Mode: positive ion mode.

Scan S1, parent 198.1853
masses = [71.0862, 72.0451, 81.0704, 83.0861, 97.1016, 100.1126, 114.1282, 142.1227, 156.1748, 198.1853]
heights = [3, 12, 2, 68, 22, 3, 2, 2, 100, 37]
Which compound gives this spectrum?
C12H24NO+; most likely C12H23NO as [M+H]+. No structure assigned. (p = 0.87). Observed at 9.4 min.
Peak formulas, by exact mass: m/z 198.1853 precursor | m/z 156.1748 C10H22N+ (C2H2O lost) | m/z 97.1016 C7H13+ | m/z 83.0861 C6H11+ | m/z 72.0451 C3H6NO+

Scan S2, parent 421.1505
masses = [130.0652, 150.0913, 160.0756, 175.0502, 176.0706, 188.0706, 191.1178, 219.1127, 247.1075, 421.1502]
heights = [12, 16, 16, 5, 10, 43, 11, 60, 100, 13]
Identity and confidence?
C22H21N4O5+; most likely C22H20N4O5 as [M+H]+. No structure assigned. Likely class: Carboxylic acids and derivatives. (p = 0.94). Observed at 9.5 min.
Ranked candidates: CN1C(=O)C(Cc2c[nH]c3cccc([N+](=O)[O-])c23)N(C)C(=O)C1=Cc1cccc(O)c1 as [M+H]+ (in silico) (0.19) | Thaxtomin A, CN1C(=O)C(O)(Cc2cccc(O)c2)N(C)C(=O)C1Cc1c[nH]c2cccc([N+](=O)[O-])c12 as [M+H-H2O]+ (0.06) | other (0.75)
Peak formulas, by exact mass: m/z 421.1502 precursor | m/z 247.1075 C13H15N2O3+ | m/z 219.1127 C12H15N2O2+ | m/z 191.1178 C11H15N2O+ | m/z 188.0706 C11H10NO2+ | m/z 176.0706 C10H10NO2+ | m/z 175.0502 C9H7N2O2+ | m/z 160.0756 C10H10NO+ | m/z 150.0913 C9H12NO+ | m/z 130.0652 C9H8N+

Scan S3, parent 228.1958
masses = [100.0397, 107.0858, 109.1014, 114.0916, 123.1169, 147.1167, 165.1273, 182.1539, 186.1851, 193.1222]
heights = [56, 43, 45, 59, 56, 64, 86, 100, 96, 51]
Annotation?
The ion is C13H26NO2+. (p = 0.97). Observed at 9.5 min.
Peak formulas, by exact mass: m/z 186.1851 C11H24NO+ (C2H2O lost) | m/z 182.1539 C11H20NO+ (C2H6O lost) | m/z 165.1273 C11H17O+ (C2H9NO lost) | m/z 147.1167 C11H15+ (C2H11NO2 lost) | m/z 123.1169 C9H15+ | m/z 114.0916 C6H12NO+ | m/z 109.1014 C8H13+ | m/z 107.0858 C8H11+ | m/z 100.0397 C4H6NO2+

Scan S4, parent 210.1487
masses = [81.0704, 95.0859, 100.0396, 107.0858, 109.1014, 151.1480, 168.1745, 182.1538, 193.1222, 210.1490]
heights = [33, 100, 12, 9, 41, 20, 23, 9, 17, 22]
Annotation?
The ion is C12H20NO2+. (p = 1.00). Observed at 9.5 min.
Peak formulas, by exact mass: m/z 210.1490 precursor | m/z 193.1222 C12H17O2+ (NH3 lost) | m/z 182.1538 C11H20NO+ (CO lost) | m/z 151.1480 C11H19+ (CHNO2 lost) | m/z 109.1014 C8H13+ | m/z 107.0858 C8H11+ | m/z 100.0396 C4H6NO2+ | m/z 95.0859 C7H11+ | m/z 81.0704 C6H9+

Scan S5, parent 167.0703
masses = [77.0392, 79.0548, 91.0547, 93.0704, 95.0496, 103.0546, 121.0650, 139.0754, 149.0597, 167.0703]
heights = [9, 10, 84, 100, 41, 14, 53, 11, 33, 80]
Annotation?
The ion is C9H11O3+. (p = 1.00). Observed at 9.5 min.
Peak formulas, by exact mass: m/z 167.0703 precursor | m/z 149.0597 C9H9O2+ (H2O lost) | m/z 139.0754 C8H11O2+ (CO lost) | m/z 121.0650 C8H9O+ (CH2O2 lost) | m/z 103.0546 C8H7+ (CH2O2 + H2O lost) | m/z 95.0496 C6H7O+ (C3H4O2 lost) | m/z 93.0704 C7H9+ (C2H2O3 lost) | m/z 91.0547 C7H7+ (C2H4O3 lost) | m/z 79.0548 C6H7+ (C3H4O3 lost) | m/z 77.0392 C6H5+ (C3H6O3 lost)

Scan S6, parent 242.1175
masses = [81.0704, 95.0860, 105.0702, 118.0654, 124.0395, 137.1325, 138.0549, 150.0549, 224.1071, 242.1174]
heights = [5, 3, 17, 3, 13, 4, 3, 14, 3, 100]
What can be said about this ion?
The ion is C15H16NO2+. (p = 1.00). Observed at 9.6 min.
Peak formulas, by exact mass: m/z 242.1174 precursor | m/z 224.1071 C15H14NO+ (H2O lost) | m/z 150.0549 C8H8NO2+ (C7H8 lost) | m/z 138.0549 C7H8NO2+ | m/z 124.0395 C6H6NO2+ | m/z 118.0654 C8H8N+ | m/z 105.0702 C8H9+ | m/z 95.0860 C7H11+ | m/z 81.0704 C6H9+

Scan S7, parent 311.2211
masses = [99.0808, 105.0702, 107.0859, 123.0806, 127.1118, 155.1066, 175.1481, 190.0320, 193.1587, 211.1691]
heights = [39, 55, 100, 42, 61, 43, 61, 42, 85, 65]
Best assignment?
The ion is C18H31O4+. (p = 1.00). Observed at 9.6 min.
Peak formulas, by exact mass: m/z 211.1691 C13H23O2+ | m/z 193.1587 C13H21O+ | m/z 175.1481 C13H19+ | m/z 155.1066 C9H15O2+ | m/z 127.1118 C8H15O+ | m/z 123.0806 C8H11O+ | m/z 107.0859 C8H11+ | m/z 105.0702 C8H9+ | m/z 99.0808 C6H11O+

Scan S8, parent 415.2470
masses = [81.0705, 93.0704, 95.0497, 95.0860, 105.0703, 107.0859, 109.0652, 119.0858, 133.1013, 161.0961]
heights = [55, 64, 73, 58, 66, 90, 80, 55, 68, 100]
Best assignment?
The ion is C25H35O5+. (p = 0.98). Observed at 9.7 min.
Peak formulas, by exact mass: m/z 161.0961 C11H13O+ | m/z 133.1013 C10H13+ | m/z 119.0858 C9H11+ | m/z 109.0652 C7H9O+ | m/z 107.0859 C8H11+ | m/z 105.0703 C8H9+ | m/z 95.0860 C7H11+ | m/z 95.0497 C6H7O+ | m/z 93.0704 C7H9+ | m/z 81.0705 C6H9+

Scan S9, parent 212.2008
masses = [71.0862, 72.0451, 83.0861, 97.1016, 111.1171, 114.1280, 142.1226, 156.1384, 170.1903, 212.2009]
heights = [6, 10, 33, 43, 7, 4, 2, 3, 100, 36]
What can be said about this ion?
C13H26NO+; most likely C13H25NO as [M+H]+. No structure assigned. (p = 0.92). Observed at 9.8 min.
Ranked candidates for C13H25NO [M+H]+: N-undec-10-enylacetamide, C=CCCCCCCCCCNC(C)=O (0.45) | other (0.55)
Peak formulas, by exact mass: m/z 212.2009 precursor | m/z 170.1903 C11H24N+ (C2H2O lost) | m/z 114.1280 C7H16N+ (C6H10O lost) | m/z 111.1171 C8H15+ | m/z 97.1016 C7H13+ | m/z 83.0861 C6H11+ | m/z 72.0451 C3H6NO+ | m/z 71.0862 C5H11+

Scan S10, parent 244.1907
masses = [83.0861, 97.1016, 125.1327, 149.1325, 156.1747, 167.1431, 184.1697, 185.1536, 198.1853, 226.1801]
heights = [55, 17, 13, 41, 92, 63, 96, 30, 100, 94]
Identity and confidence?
C13H26NO3+; most likely C13H25NO3 as [M+H]+. No structure assigned. (p = 0.95). Observed at 9.8 min.
Peak formulas, by exact mass: m/z 226.1801 C13H24NO2+ (H2O lost) | m/z 198.1853 C12H24NO+ (CH2O2 lost) | m/z 185.1536 C11H21O2+ (C2H5NO lost) | m/z 184.1697 C11H22NO+ (C2H4O2 lost) | m/z 167.1431 C11H19O+ (C2H7NO2 lost) | m/z 156.1747 C10H22N+ (C3H4O3 lost) | m/z 149.1325 C11H17+ (C2H9NO3 lost) | m/z 125.1327 C9H17+ | m/z 97.1016 C7H13+ | m/z 83.0861 C6H11+

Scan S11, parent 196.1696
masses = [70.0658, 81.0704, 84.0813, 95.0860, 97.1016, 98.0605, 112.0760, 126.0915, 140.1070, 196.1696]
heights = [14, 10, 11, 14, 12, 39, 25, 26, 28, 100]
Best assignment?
The ion is C12H22NO+. (p = 1.00). Observed at 9.8 min.
Peak formulas, by exact mass: m/z 196.1696 precursor | m/z 140.1070 C8H14NO+ (C4H8 lost) | m/z 126.0915 C7H12NO+ (C5H10 lost) | m/z 112.0760 C6H10NO+ (C6H12 lost) | m/z 98.0605 C5H8NO+ (C7H14 lost) | m/z 97.1016 C7H13+ (C5H9NO lost) | m/z 95.0860 C7H11+ | m/z 84.0813 C5H10N+ | m/z 81.0704 C6H9+ | m/z 70.0658 C4H8N+

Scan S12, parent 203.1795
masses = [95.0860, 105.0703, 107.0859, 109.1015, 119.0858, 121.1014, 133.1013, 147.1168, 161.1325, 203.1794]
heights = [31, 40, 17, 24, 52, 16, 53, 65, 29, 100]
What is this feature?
The ion is C15H23+. (p = 1.00). Observed at 9.8 min.
Peak formulas, by exact mass: m/z 203.1794 precursor | m/z 161.1325 C12H17+ (C3H6 lost) | m/z 147.1168 C11H15+ (C4H8 lost) | m/z 133.1013 C10H13+ (C5H10 lost) | m/z 121.1014 C9H13+ (C6H10 lost) | m/z 119.0858 C9H11+ (C6H12 lost) | m/z 109.1015 C8H13+ (C7H10 lost) | m/z 107.0859 C8H11+ (C7H12 lost) | m/z 105.0703 C8H9+ (C7H14 lost) | m/z 95.0860 C7H11+

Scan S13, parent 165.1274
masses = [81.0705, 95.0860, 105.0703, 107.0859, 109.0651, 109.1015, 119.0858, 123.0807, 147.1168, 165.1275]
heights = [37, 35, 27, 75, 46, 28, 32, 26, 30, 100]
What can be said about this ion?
The ion is C11H17O+. (p = 1.00). Observed at 9.8 min.
Peak formulas, by exact mass: m/z 165.1275 precursor | m/z 147.1168 C11H15+ (H2O lost) | m/z 123.0807 C8H11O+ (C3H6 lost) | m/z 119.0858 C9H11+ (C2H6O lost) | m/z 109.1015 C8H13+ (C3H4O lost) | m/z 109.0651 C7H9O+ (C4H8 lost) | m/z 107.0859 C8H11+ (C3H6O lost) | m/z 105.0703 C8H9+ (C3H8O lost) | m/z 95.0860 C7H11+ (C4H6O lost) | m/z 81.0705 C6H9+ (C5H8O lost)

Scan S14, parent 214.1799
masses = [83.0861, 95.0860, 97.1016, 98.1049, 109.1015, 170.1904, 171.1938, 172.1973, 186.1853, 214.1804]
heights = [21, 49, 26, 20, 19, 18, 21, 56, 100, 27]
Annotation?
C12H24NO2+; most likely C12H23NO2 as [M+H]+. No structure assigned. (p = 0.91). Observed at 9.9 min.
Peak formulas, by exact mass: m/z 214.1804 precursor | m/z 186.1853 C11H24NO+ (CO lost) | m/z 170.1904 C11H24N+ (CO2 lost) | m/z 109.1015 C8H13+ | m/z 97.1016 C7H13+ | m/z 95.0860 C7H11+ | m/z 83.0861 C6H11+

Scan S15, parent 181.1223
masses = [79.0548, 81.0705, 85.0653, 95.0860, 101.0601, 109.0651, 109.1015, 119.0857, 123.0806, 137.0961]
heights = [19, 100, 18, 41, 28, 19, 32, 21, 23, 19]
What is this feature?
C11H17O2+; most likely C11H16O2 as [M+H]+. No structure assigned. (p = 0.76). Observed at 9.9 min.
Peak formulas, by exact mass: m/z 137.0961 C9H13O+ (C2H4O lost) | m/z 123.0806 C8H11O+ (C3H6O lost) | m/z 119.0857 C9H11+ (C2H6O2 lost) | m/z 109.1015 C8H13+ (C3H4O2 lost) | m/z 109.0651 C7H9O+ (C4H8O lost) | m/z 101.0601 C5H9O2+ (C6H8 lost) | m/z 95.0860 C7H11+ (C4H6O2 lost) | m/z 85.0653 C5H9O+ (C6H8O lost) | m/z 81.0705 C6H9+ | m/z 79.0548 C6H7+

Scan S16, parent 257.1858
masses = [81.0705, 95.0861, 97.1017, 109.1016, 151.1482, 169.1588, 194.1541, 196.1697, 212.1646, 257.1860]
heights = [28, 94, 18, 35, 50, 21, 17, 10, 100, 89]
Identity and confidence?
C13H25N2O3+; most likely C13H24N2O3 as [M+H]+. No structure assigned. (p = 0.96). Observed at 9.9 min.
Peak formulas, by exact mass: m/z 257.1860 precursor | m/z 212.1646 C12H22NO2+ (CH3NO lost) | m/z 196.1697 C12H22NO+ (CH3NO2 lost) | m/z 194.1541 C12H20NO+ (CH5NO2 lost) | m/z 169.1588 C11H21O+ (C2H4N2O2 lost) | m/z 151.1482 C11H19+ | m/z 109.1016 C8H13+ | m/z 97.1017 C7H13+ | m/z 95.0861 C7H11+ | m/z 81.0705 C6H9+

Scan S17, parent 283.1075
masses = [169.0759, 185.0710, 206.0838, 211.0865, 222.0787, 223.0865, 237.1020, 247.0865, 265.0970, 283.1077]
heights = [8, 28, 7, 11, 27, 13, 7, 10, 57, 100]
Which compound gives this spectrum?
C16H15N2O3+; most likely C16H14N2O3 as [M+H]+. No structure assigned. (p = 0.86). Observed at 9.9 min.
Ranked candidates: O=C(CO)CCC(=O)c1nccc2c1[nH]c1ccccc12 as [M+H]+ (in silico) (0.13) | 3,4,5-trihydroxy-1-(9H-pyrido[3,4-b]indol-1-yl)pentan-1-one, O=C(CC(O)C(O)CO)c1nccc2c1[nH]c1ccccc12 as [M+H-H2O]+ (0.07) | OCC(O)C1C=C(O)c2nccc3c4ccccc4n1c23 as [M+H]+ (in silico) (0.03) | other (0.77)
Peak formulas, by exact mass: m/z 283.1077 precursor | m/z 265.0970 C16H13N2O2+ (H2O lost) | m/z 247.0865 C16H11N2O+ (2 H2O lost) | m/z 237.1020 C15H13N2O+ (CH2O2 lost) | m/z 223.0865 C14H11N2O+ (C2H4O2 lost) | m/z 222.0787 C14H10N2O+• | m/z 211.0865 C13H11N2O+ (C3H4O2 lost) | m/z 206.0838 C14H10N2+• | m/z 185.0710 C11H9N2O+ (C5H6O2 lost) | m/z 169.0759 C11H9N2+

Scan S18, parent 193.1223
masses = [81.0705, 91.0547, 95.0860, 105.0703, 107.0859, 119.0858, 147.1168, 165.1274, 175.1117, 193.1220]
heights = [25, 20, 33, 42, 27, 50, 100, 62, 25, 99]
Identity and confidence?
The ion is C12H17O2+. (p = 1.00). Observed at 9.9 min.
Peak formulas, by exact mass: m/z 193.1220 precursor | m/z 175.1117 C12H15O+ (H2O lost) | m/z 165.1274 C11H17O+ (CO lost) | m/z 147.1168 C11H15+ (CH2O2 lost) | m/z 119.0858 C9H11+ (C3H6O2 lost) | m/z 107.0859 C8H11+ (C4H6O2 lost) | m/z 105.0703 C8H9+ (C4H8O2 lost) | m/z 95.0860 C7H11+ (C5H6O2 lost) | m/z 91.0547 C7H7+ | m/z 81.0705 C6H9+

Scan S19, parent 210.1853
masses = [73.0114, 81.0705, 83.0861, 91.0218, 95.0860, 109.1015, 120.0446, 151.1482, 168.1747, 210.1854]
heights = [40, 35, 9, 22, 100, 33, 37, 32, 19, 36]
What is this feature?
The ion is C13H24NO+. (p = 1.00). Observed at 9.9 min.
Peak formulas, by exact mass: m/z 210.1854 precursor | m/z 168.1747 C11H22N+ (C2H2O lost) | m/z 151.1482 C11H19+ (C2H5NO lost) | m/z 109.1015 C8H13+ | m/z 95.0860 C7H11+ | m/z 83.0861 C6H11+ | m/z 81.0705 C6H9+

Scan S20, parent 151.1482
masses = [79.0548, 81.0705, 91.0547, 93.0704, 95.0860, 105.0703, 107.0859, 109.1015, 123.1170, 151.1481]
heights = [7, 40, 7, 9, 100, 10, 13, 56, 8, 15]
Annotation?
The ion is C11H19+. (p = 1.00) May be an in-source fragment of S16. Observed at 10.0 min.
Peak formulas, by exact mass: m/z 151.1481 precursor | m/z 123.1170 C9H15+ (C2H4 lost) | m/z 109.1015 C8H13+ (C3H6 lost) | m/z 107.0859 C8H11+ (C3H8 lost) | m/z 95.0860 C7H11+ (C4H8 lost) | m/z 93.0704 C7H9+ (C4H10 lost) | m/z 81.0705 C6H9+ (C5H10 lost) | m/z 79.0548 C6H7+ (C5H12 lost)

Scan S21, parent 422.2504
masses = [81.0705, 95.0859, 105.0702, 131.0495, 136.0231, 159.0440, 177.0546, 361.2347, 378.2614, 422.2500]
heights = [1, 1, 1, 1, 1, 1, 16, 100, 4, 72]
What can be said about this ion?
No confident match or formula. Observed at 10.0 min.

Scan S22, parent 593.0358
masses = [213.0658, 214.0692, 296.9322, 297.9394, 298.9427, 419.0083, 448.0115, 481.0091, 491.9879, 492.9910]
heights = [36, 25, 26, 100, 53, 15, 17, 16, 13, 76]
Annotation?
No annotation. Observed at 10.0 min.

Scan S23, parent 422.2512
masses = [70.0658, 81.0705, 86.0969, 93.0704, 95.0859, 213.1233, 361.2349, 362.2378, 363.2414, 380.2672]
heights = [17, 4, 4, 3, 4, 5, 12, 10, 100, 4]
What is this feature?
No annotation. Observed at 10.1 min.

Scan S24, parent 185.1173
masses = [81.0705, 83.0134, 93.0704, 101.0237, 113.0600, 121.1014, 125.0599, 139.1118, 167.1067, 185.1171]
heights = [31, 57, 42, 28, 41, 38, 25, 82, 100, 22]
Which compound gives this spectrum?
C10H17O3+; most likely C10H16O3 as [M+H]+. No structure assigned. (p = 0.79). Observed at 10.3 min.
Peak formulas, by exact mass: m/z 185.1171 precursor | m/z 167.1067 C10H15O2+ (H2O lost) | m/z 139.1118 C9H15O+ (CH2O2 lost) | m/z 125.0599 C7H9O2+ (C3H8O lost) | m/z 121.1014 C9H13+ (CH2O2 + H2O lost) | m/z 113.0600 C6H9O2+ (C4H8O lost) | m/z 101.0237 C4H5O3+ (C6H12 lost) | m/z 93.0704 C7H9+ (C3H8O3 lost) | m/z 83.0134 C4H3O2+ | m/z 81.0705 C6H9+

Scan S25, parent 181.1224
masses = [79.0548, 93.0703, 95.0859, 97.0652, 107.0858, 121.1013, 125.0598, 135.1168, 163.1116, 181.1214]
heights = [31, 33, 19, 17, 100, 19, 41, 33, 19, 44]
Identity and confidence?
C11H17O2+; most likely C11H16O2 as [M+H]+. No structure assigned. (p = 0.85). Observed at 10.3 min.
Ranked candidates for C11H16O2 [M+H]+: Dihydroactinidiolide, CC1(C)CCCC2(C)OC(=O)C=C12 (0.16) | [(2E,4E,6E)-octa-2,4,6-trienyl] propanoate, CC=CC=CC=CCOC(=O)CC (0.05) | [(2E)-hexa-2,5-dienyl] (Z)-2-methylbut-2-enoate, C=CCC=CCOC(=O)C(C)=CC (0.05) | other (0.74)
Peak formulas, by exact mass: m/z 181.1214 precursor | m/z 163.1116 C11H15O+ (H2O lost) | m/z 135.1168 C10H15+ (CH2O2 lost) | m/z 125.0598 C7H9O2+ (C4H8 lost) | m/z 121.1013 C9H13+ (C2H4O2 lost) | m/z 107.0858 C8H11+ (C3H6O2 lost) | m/z 97.0652 C6H9O+ (C5H8O lost) | m/z 95.0859 C7H11+ (C4H6O2 lost) | m/z 93.0703 C7H9+ (C4H8O2 lost) | m/z 79.0548 C6H7+

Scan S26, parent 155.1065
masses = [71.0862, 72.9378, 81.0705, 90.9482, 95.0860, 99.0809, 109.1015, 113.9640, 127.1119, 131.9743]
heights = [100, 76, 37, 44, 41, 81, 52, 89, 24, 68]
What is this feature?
The ion is C9H15O2+. (p = 1.00). Observed at 10.5 min.
Ranked candidates: 5-pentyl-3H-furan-2-one, CCCCCC1=CCC(=O)O1 as [M+H]+ (0.05) | 4-oxononanoic acid, CCCCCC(=O)CCC(=O)O as [M+H-H2O]+ (0.05) | other (0.90)
Peak formulas, by exact mass: m/z 127.1119 C8H15O+ (CO lost) | m/z 109.1015 C8H13+ (CH2O2 lost) | m/z 99.0809 C6H11O+ (C3H4O lost) | m/z 95.0860 C7H11+ (C2H4O2 lost) | m/z 81.0705 C6H9+ (C3H6O2 lost) | m/z 71.0862 C5H11+ (C4H4O2 lost)

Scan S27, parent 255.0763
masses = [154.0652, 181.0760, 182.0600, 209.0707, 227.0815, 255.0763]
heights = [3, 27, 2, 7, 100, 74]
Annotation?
C14H11N2O3+; most likely C14H10N2O3 as [M+H]+. No structure assigned. (p = 1.00). Observed at 10.5 min.
Ranked candidates for C14H10N2O3 [M+H]+: 9H-Pyrido(3,4-b)indole-3-carboxylic acid, 1-acetyl-, CC(=O)c1nc(C(=O)O)cc2c1[nH]c1ccccc12 (0.15) | O=C(O)c1cc2c([nH]c3ccccc32)c(C=CO)n1 (in silico) (0.05) | 5-methyl-4-oxo-1H-1,10-phenanthroline-2-carboxylic acid, Cc1cc2cccnc2c2[nH]c(C(=O)O)cc(=O)c12 (0.03) | other (0.77)
Peak formulas, by exact mass: m/z 255.0763 precursor | m/z 227.0815 C13H11N2O2+ (CO lost) | m/z 209.0707 C13H9N2O+ (CH2O2 lost) | m/z 181.0760 C12H9N2+ (C2H2O3 lost)

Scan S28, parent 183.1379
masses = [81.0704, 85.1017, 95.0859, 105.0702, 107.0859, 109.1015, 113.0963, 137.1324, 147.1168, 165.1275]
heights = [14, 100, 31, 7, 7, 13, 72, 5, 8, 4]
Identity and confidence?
The ion is C11H19O2+. (p = 0.99). Observed at 10.8 min.
Peak formulas, by exact mass: m/z 165.1275 C11H17O+ (H2O lost) | m/z 147.1168 C11H15+ (2 H2O lost) | m/z 137.1324 C10H17+ (CH2O2 lost) | m/z 113.0963 C7H13O+ (C4H6O lost) | m/z 109.1015 C8H13+ (C3H6O2 lost) | m/z 107.0859 C8H11+ (C3H8O2 lost) | m/z 105.0702 C8H9+ (C3H10O2 lost) | m/z 95.0859 C7H11+ (C4H8O2 lost) | m/z 85.1017 C6H13+ (C5H6O2 lost) | m/z 81.0704 C6H9+

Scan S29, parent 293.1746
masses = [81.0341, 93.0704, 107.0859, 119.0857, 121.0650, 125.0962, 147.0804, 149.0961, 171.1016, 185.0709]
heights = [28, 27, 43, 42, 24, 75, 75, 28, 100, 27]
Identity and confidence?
Ion formula probably C17H25O4+. (p = 0.77). Observed at 10.8 min.
Peak formulas, by exact mass: m/z 171.1016 C9H15O3+ | m/z 149.0961 C10H13O+ | m/z 147.0804 C10H11O+ | m/z 125.0962 C8H13O+ | m/z 121.0650 C8H9O+ | m/z 119.0857 C9H11+ | m/z 107.0859 C8H11+ | m/z 93.0704 C7H9+ | m/z 81.0341 C5H5O+

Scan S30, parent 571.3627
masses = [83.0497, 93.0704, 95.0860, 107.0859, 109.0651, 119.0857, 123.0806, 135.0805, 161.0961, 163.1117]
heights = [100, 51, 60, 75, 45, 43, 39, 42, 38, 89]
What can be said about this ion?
C34H51O7+; most likely C34H50O7 as [M+H]+. No structure assigned. (p = 0.99). Observed at 10.8 min.
Ranked candidates for C34H50O7 [M+H]+: carbenoxolone, CC1(C(=O)O)CCC2(C)CCC3(C)C(=CC(=O)C4C5(C)CCC(OC(=O)CCC(=O)O)C(C)(C)C5CCC43C)C2C1 (0.19) | other (0.81)
Peak formulas, by exact mass: m/z 163.1117 C11H15O+ | m/z 161.0961 C11H13O+ | m/z 135.0805 C9H11O+ | m/z 123.0806 C8H11O+ | m/z 119.0857 C9H11+ | m/z 109.0651 C7H9O+ | m/z 107.0859 C8H11+ | m/z 95.0860 C7H11+ | m/z 93.0704 C7H9+ | m/z 83.0497 C5H7O+

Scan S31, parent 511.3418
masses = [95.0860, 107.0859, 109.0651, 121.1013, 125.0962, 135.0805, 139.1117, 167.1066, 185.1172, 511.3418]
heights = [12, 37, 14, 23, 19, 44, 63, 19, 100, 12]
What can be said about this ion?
The ion is C32H47O5+. (p = 1.00). Observed at 10.9 min.
Peak formulas, by exact mass: m/z 511.3418 precursor | m/z 185.1172 C10H17O3+ | m/z 167.1066 C10H15O2+ | m/z 139.1117 C9H15O+ | m/z 135.0805 C9H11O+ | m/z 125.0962 C8H13O+ | m/z 121.1013 C9H13+ | m/z 109.0651 C7H9O+ | m/z 107.0859 C8H11+ | m/z 95.0860 C7H11+

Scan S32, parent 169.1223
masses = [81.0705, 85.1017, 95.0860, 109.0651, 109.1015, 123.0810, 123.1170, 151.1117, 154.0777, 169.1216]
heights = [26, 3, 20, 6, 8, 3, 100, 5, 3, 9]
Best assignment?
C10H17O2+; most likely C10H16O2 as [M+H]+. No structure assigned. (p = 0.77). Observed at 10.9 min.
Ranked candidates for C10H16O2 [M+H]+: Chrysanthemic acid, CC(C)=CC1C(C(=O)O)C1(C)C (0.07) | CC1COC(=O)C2C(C)CCC12 (0.07) | other (0.86)
Peak formulas, by exact mass: m/z 169.1216 precursor | m/z 151.1117 C10H15O+ (H2O lost) | m/z 123.1170 C9H15+ (CH2O2 lost) | m/z 109.1015 C8H13+ (C2H4O2 lost) | m/z 109.0651 C7H9O+ (C3H8O lost) | m/z 95.0860 C7H11+ (C3H6O2 lost) | m/z 81.0705 C6H9+ (C4H8O2 lost)

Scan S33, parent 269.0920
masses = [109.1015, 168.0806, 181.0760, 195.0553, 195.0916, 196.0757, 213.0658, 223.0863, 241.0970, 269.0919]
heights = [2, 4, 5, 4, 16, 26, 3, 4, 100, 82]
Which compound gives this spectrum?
The ion is C15H13N2O3+. Likely class: Harmala alkaloids. (p = 1.00). Observed at 11.0 min.
Peak formulas, by exact mass: m/z 269.0919 precursor | m/z 241.0970 C14H13N2O2+ (CO lost) | m/z 196.0757 C13H10NO+ (C2H3NO2 lost) | m/z 195.0916 C13H11N2+ (C2H2O3 lost) | m/z 181.0760 C12H9N2+ (C3H4O3 lost) | m/z 168.0806 C12H10N+

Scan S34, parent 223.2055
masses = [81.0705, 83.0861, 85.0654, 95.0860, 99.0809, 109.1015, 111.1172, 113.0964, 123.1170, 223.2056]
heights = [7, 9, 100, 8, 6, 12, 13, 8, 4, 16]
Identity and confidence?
The ion is C15H27O+. (p = 1.00). Observed at 11.1 min.
Peak formulas, by exact mass: m/z 223.2056 precursor | m/z 123.1170 C9H15+ | m/z 113.0964 C7H13O+ | m/z 111.1172 C8H15+ | m/z 109.1015 C8H13+ | m/z 99.0809 C6H11O+ | m/z 95.0860 C7H11+ | m/z 85.0654 C5H9O+ | m/z 83.0861 C6H11+ | m/z 81.0705 C6H9+

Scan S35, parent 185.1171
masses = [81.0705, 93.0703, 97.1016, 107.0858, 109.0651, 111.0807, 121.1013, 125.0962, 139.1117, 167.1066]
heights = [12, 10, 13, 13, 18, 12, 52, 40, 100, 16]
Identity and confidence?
The ion is C10H17O3+. (p = 1.00). Observed at 11.2 min.
Peak formulas, by exact mass: m/z 167.1066 C10H15O2+ (H2O lost) | m/z 139.1117 C9H15O+ (CH2O2 lost) | m/z 125.0962 C8H13O+ (C2H4O2 lost) | m/z 121.1013 C9H13+ (CH2O2 + H2O lost) | m/z 111.0807 C7H11O+ (C3H6O2 lost) | m/z 109.0651 C7H9O+ (C3H8O2 lost) | m/z 107.0858 C8H11+ (C2H6O3 lost) | m/z 97.1016 C7H13+ (C3H4O3 lost) | m/z 93.0703 C7H9+ (C3H8O3 lost) | m/z 81.0705 C6H9+

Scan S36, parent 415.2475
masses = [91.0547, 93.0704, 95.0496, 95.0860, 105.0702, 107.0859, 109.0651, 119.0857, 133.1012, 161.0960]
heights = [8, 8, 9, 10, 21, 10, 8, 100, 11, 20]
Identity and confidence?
The ion is C25H35O5+. (p = 0.98). Observed at 11.3 min.
Peak formulas, by exact mass: m/z 161.0960 C11H13O+ | m/z 133.1012 C10H13+ | m/z 119.0857 C9H11+ | m/z 109.0651 C7H9O+ | m/z 107.0859 C8H11+ | m/z 105.0702 C8H9+ | m/z 95.0860 C7H11+ | m/z 95.0496 C6H7O+ | m/z 93.0704 C7H9+ | m/z 91.0547 C7H7+

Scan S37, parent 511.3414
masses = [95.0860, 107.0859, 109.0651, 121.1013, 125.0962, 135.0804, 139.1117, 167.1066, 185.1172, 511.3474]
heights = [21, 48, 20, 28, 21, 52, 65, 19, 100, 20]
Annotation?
The ion is C32H47O5+. (p = 1.00). Observed at 11.3 min.
Peak formulas, by exact mass: m/z 511.3474 precursor | m/z 185.1172 C10H17O3+ | m/z 167.1066 C10H15O2+ | m/z 139.1117 C9H15O+ | m/z 135.0804 C9H11O+ | m/z 125.0962 C8H13O+ | m/z 121.1013 C9H13+ | m/z 109.0651 C7H9O+ | m/z 107.0859 C8H11+ | m/z 95.0860 C7H11+

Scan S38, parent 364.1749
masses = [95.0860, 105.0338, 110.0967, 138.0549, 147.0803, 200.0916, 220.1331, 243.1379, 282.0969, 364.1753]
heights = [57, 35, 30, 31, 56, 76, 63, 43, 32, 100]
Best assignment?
The ion is C19H26NO6+. (p = 0.99). Observed at 11.4 min.
Peak formulas, by exact mass: m/z 364.1753 precursor | m/z 282.0969 C13H16NO6+ (C6H10 lost) | m/z 243.1379 C16H19O2+ | m/z 220.1331 C13H18NO2+ | m/z 200.0916 C9H14NO4+ | m/z 147.0803 C10H11O+ | m/z 138.0549 C7H8NO2+ | m/z 110.0967 C7H12N+ | m/z 105.0338 C7H5O+ | m/z 95.0860 C7H11+

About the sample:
Species: Streptomyces scabies
MS platform: Q Exactive
Medium: YMS
Extract: methanol
Genotype: knockout
Project: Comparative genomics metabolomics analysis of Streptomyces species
